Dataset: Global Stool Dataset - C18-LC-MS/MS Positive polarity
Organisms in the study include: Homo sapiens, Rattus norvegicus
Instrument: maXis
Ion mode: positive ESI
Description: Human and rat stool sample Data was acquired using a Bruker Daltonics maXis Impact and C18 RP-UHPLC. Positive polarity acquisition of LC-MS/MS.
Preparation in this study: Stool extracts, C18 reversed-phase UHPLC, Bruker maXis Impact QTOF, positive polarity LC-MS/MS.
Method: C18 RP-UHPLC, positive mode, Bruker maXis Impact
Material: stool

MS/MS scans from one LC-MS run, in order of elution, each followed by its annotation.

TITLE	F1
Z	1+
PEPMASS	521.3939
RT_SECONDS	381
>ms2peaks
128.0697 <56> "C6H10NO2+"
129.1021 <214> "C6H13N2O+"
130.0865 <214>
135.1168 <58> "C10H15+"
147.1121 <488> "C6H15N2O2+"
148.1149 <63>
180.1014 <41>
201.1632 <53> "C15H21+"
211.1455 <44> "C16H19+"
215.1804 <43>
225.1628 <55> "C17H21+"
227.1772 <42> "C17H23+"
229.1566 <101> "C16H21O+"
297.2197 <42>
321.2560 <134>
322.2560 <43>
339.2680 <221>
340.2709 <94>
467.3578 <42>
485.3719 <1000> "C30H49N2O3+"
486.3755 <450>
487.3813 <94>
503.3824 <815> "C30H51N2O4+"
504.3849 <304>
505.3904 <59>
521.3920 <809> "C30H53N2O5+ precursor"
Result: Putatively Lys-DCA (C30H52N2O5, [M+H]+): CC(CCC(=O)NC(CCCCN)C(=O)O)C1CCC2C3CCC4CC(O)CCC4(C)C3CC(O)C12C The spectrum does not separate it from Lys-CDCA (CC(CCC(=O)NC(CCCCN)C(=O)O)C1CCC2C3C(O)CC4CC(O)CCC4(C)C3CCC12C).

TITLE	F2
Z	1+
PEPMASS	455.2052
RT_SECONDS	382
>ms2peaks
143.0851 <233> "C11H11+"
145.0642 <243> "C10H9O+"
157.0633 <234> "C11H9O+"
159.0814 <292>
167.0819 <250>
171.0788 <589> "C12H11O+"
171.1128 <372>
173.0937 <219> "C12H13O+"
177.0893 <421> "C11H13O2+"
180.0994 <219>
185.0944 <1000> "C13H13O+"
186.0956 <275>
197.0948 <572> "C14H13O+"
199.1108 <967> "C14H15O+"
201.0907 <227> "C13H13O2+"
209.0960 <389>
211.1131 <399>
217.0840 <359> "C13H13O3+"
225.0910 <230>
227.1045 <325> "C15H15O2+"
235.1100 <455> "C17H15O+"
237.1252 <220> "C17H17O+"
239.1053 <273> "C16H15O2+"
245.1173 <616>
247.0975 <543>
253.1218 <271> "C17H17O2+"
281.1154 <321> "C18H17O3+"
291.1344 <231> "C20H19O2+"
295.1331 <217>
305.1468 <215>
337.1794 <240>
353.1755 <339>
365.1743 <242>
367.1875 <268> "C23H27O4+"
395.1867 <384>
413.1979 <351>
Result: Composition C26H31O7+; not identified further. Confidence 0.98.

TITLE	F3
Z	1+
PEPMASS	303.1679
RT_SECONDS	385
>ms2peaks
124.0741 <70> "C7H10NO+"
148.0741 <165> "C9H10NO+"
166.0834 <163>
180.0999 <74> "C10H14NO2+"
199.1327 <52>
213.1000 <56> "C13H13N2O+"
214.1060 <54>
215.1154 <184> "C13H15N2O+"
215.1516 <75> "C14H19N2+"
226.1205 <80> "C15H16NO+"
227.1140 <40>
228.1243 <83>
229.1311 <65> "C14H17N2O+"
230.1377 <147>
231.1437 <66>
243.1467 <1000> "C15H19N2O+"
244.1492 <158>
267.1482 <43> "C17H19N2O+"
285.1577 <51> "C17H21N2O2+"
303.1675 <226> "C17H23N2O3+ precursor"
Result: Composition C17H23N2O3+; not identified further. Confidence 1.00.

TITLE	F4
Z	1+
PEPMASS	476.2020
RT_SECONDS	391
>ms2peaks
103.0547 <71>
107.0481 <214> "C7H7O+"
119.0474 <55> "C8H7O+"
121.0637 <657> "C8H9O+"
122.0647 <56>
123.0422 <223> "C7H7O2+"
136.0743 <110> "C8H10NO+"
145.0649 <47>
147.0419 <127> "C9H7O2+"
147.0780 <278>
148.0737 <86> "C9H10NO+"
149.0587 <172> "C9H9O2+"
150.0550 <50>
162.0893 <88> "C10H12NO+"
164.1060 <228> "C10H14NO+"
165.0514 <260>
165.1074 <88>
166.0549 <48>
180.0978 <81>
204.0989 <92>
216.1000 <64> "C13H14NO2+"
222.1092 <61>
223.1145 <45> "C9H19O6+"
264.0758 <54>
266.1119 <52>
282.1445 <483> "C15H22O5+•"
283.1493 <117>
295.1310 <51> "C19H19O3+"
312.1214 <111> "C18H18NO4+"
312.1533 <56>
313.1537 <57>
328.1509 <1000> "C19H22NO4+"
329.1542 <324>
430.1974 <170> "C27H28NO4+"
431.1988 <78>
476.2042 <447> "C28H30NO6+ precursor"
Result: Composition C28H30NO6+; not identified further. Confidence 0.93.

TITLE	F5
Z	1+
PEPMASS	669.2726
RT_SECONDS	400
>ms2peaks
166.0843 <40> "C9H12NO2+"
177.0519 <104> "C8H8F3O+"
180.0995 <63> "C10H14NO2+"
213.0980 <60>
228.1233 <64> "C8H19FNO5+"
241.1308 <43> "C15H17N2O+"
257.1629 <148>
271.1005 <51>
286.1293 <90>
301.1515 <1000>
302.1533 <268>
303.1648 <215>
308.1592 <53> "C18H21F3N+"
322.1842 <61> "C14H28NO7+"
368.1861 <241>
369.1856 <54>
378.1902 <42>
667.3867 <44>
669.2798 <66> "C36H40F3N2O7+ precursor"
Result: Formula only (level 4): C36H39F3N2O7, [M+H]+.

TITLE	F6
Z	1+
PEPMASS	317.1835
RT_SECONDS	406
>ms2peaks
120.0800 <86> "C8H10N+"
134.0955 <70> "C9H12N+"
138.0914 <57>
150.0915 <40>
162.0911 <119> "C10H12NO+"
174.0888 <72>
176.1030 <84>
180.0996 <114> "C10H14NO2+"
200.0932 <68>
201.1093 <46>
212.1396 <69>
213.1030 <64>
215.1178 <41>
216.1352 <47>
227.1180 <85>
228.1219 <157>
229.1299 <268>
229.1649 <63>
230.1325 <78>
240.1345 <65>
242.1411 <126>
243.1466 <75> "C15H19N2O+"
244.1546 <110> "C15H20N2O+•"
245.1622 <63> "C15H21N2O+"
257.1240 <41>
257.1622 <1000> "C16H21N2O+"
258.1634 <206>
260.1393 <52>
272.1557 <41>
274.1209 <43>
281.1591 <56>
287.1377 <69> "C16H19N2O3+"
288.1446 <92>
299.1715 <63> "C18H23N2O2+"
302.1645 <64>
317.1816 <289> "C18H25N2O3+ precursor"
Result: Ion C18H25N2O3+, likely [M+H]+ of C18H24N2O3; structure open. Confidence 0.95.

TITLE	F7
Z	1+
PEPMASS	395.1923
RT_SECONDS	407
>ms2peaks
107.0487 <299> "C7H7O+"
108.0529 <59>
152.0693 <114> "C8H10NO2+"
155.0690 <46> "C8H11O3+"
229.1310 <534> "C14H17N2O+"
230.1335 <92>
271.1376 <116>
272.1293 <72>
289.1519 <1000> "C16H21N2O3+"
290.1540 <186>
Result: Ion C23H27N2O4+, likely [M+H]+ of C23H26N2O4; structure open. Confidence 0.96.

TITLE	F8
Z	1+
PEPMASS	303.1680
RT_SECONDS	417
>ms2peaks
106.0637 <44> "C7H8N+"
120.0798 <81> "C8H10N+"
124.0751 <163> "C7H10NO+"
136.0751 <58> "C8H10NO+"
138.0891 <81>
148.0758 <113>
162.0882 <41>
166.0835 <174>
174.0909 <62> "C11H12NO+"
180.0997 <289> "C10H14NO2+"
181.1049 <45>
187.1207 <47> "C12H15N2+"
188.1062 <45> "C12H14NO+"
198.1277 <49>
199.0837 <65>
201.1019 <58> "C12H13N2O+"
202.1231 <51>
213.0998 <84> "C13H13N2O+"
214.1081 <54>
215.1156 <235> "C13H15N2O+"
215.1507 <119>
226.1208 <91> "C15H16NO+"
227.1153 <75> "C14H15N2O+"
228.1227 <191> "C14H16N2O+•"
229.1290 <96>
230.1394 <196> "C14H18N2O+•"
231.1451 <69>
243.1466 <1000> "C15H19N2O+"
244.1511 <235>
257.1633 <48> "C16H21N2O+"
268.1348 <48>
274.1307 <45>
303.1680 <294> "C17H23N2O3+ precursor"
Result: Composition C17H23N2O3+; not identified further. Confidence 1.00.

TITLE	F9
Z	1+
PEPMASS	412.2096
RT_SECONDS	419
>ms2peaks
103.0537 <84> "C8H7+"
107.0481 <283> "C7H7O+"
121.0638 <783> "C8H9O+"
122.0671 <76>
147.0795 <306> "C10H11O+"
148.0749 <100> "C9H10NO+"
149.0584 <221> "C9H9O2+"
202.1206 <126> "C13H16NO+"
216.0992 <114> "C13H14NO2+"
218.1515 <1000> "C14H20NO+"
219.1536 <114>
246.1450 <52>
248.1256 <93> "C14H18NO3+"
264.1572 <877> "C15H22NO3+"
265.1605 <146>
366.2032 <374> "C23H28NO3+"
367.2076 <66>
412.2092 <577> "C24H30NO5+ precursor"
Result: Composition C24H30NO5+; not identified further. Confidence 0.99.

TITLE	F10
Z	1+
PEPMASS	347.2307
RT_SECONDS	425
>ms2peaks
123.0540 <59> "C6H7N2O+"
130.0640 <93> "C9H8N+"
131.0663 <41>
132.0468 <40>
132.0802 <65> "C9H10N+"
136.0630 <60> "C7H8N2O+•"
146.0592 <94> "C9H8NO+"
149.0697 <336> "C8H9N2O+"
150.0534 <43> "C8H8NO2+"
158.0592 <114> "C10H8NO+"
159.0665 <130> "C10H9NO+•"
160.0740 <52> "C10H10NO+"
161.0708 <159>
173.0782 <38>
174.0537 <79> "C10H8NO2+"
175.0842 <542> "C10H11N2O+"
176.0886 <86>
189.1012 <47> "C11H13N2O+"
192.0631 <217> "C10H10NO3+"
203.0829 <51>
208.0837 <42>
209.0861 <63>
218.0793 <339> "C12H12NO3+"
219.0786 <89>
221.0900 <264> "C11H13N2O3+"
230.1871 <50>
231.1517 <45>
244.2037 <127> "C17H26N+"
270.1826 <121> "C18H24NO+"
284.2035 <39>
287.2097 <245> "C18H27N2O+"
288.2099 <59>
304.2242 <42> "C19H30NO2+"
330.2037 <136> "C20H28NO3+"
331.2049 <51>
347.2300 <1000> "C20H31N2O3+ precursor"
Result: Ion C20H31N2O3+, likely [M+H]+ of C20H30N2O3; structure open. Confidence 0.89.

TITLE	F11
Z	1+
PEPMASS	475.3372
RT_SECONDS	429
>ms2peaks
107.0862 <291>
119.0848 <258> "C9H11+"
123.0793 <282> "C8H11O+"
133.1010 <247> "C10H13+"
139.1093 <217>
145.0991 <564> "C11H13+"
147.1164 <330> "C11H15+"
149.0920 <240>
149.1325 <398>
159.1130 <294>
161.1311 <388> "C12H17+"
163.1457 <495>
165.0874 <225>
166.0856 <234>
174.1364 <207>
175.1454 <449>
177.1619 <237> "C13H21+"
180.0960 <262>
187.1457 <1000> "C14H19+"
189.1626 <546> "C14H21+"
191.1413 <802> "C13H19O+"
199.1453 <276>
201.1618 <436> "C15H21+"
203.1464 <368>
203.1742 <302>
205.1579 <297> "C14H21O+"
207.1701 <202>
215.1794 <216>
219.1723 <532> "C15H23O+"
253.1903 <199>
256.0935 <182>
393.3136 <471> "C28H41O+"
411.3224 <799> "C28H43O2+"
439.3200 <296> "C29H43O3+"
440.3248 <190> "C29H44O3+•"
475.3379 <377> "C29H47O5+ precursor"
Result: Composition C29H47O5+; not identified further. Confidence 0.95.

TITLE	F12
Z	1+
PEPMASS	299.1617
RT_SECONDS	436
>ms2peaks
105.0693 <121> "C8H9+"
107.0481 <1000> "C7H7O+"
108.0513 <75>
121.0632 <113> "C8H9O+"
131.0485 <51> "C9H7O+"
132.0562 <53>
133.0635 <691> "C9H9O+"
134.0670 <105>
145.0624 <143>
146.0707 <52>
147.0789 <498> "C10H11O+"
148.0804 <76>
161.0951 <90> "C11H13O+"
173.0924 <99>
187.1109 <94> "C13H15O+"
Result: Level 3: related to the [M+H-H2O]+ ion of Enterodiol, OCC(Cc1cccc(O)c1)C(CO)Cc1cccc(O)c1, with +CH2 (+14.0157 Da). Ion formula C19H23O3+. The link is tentative.
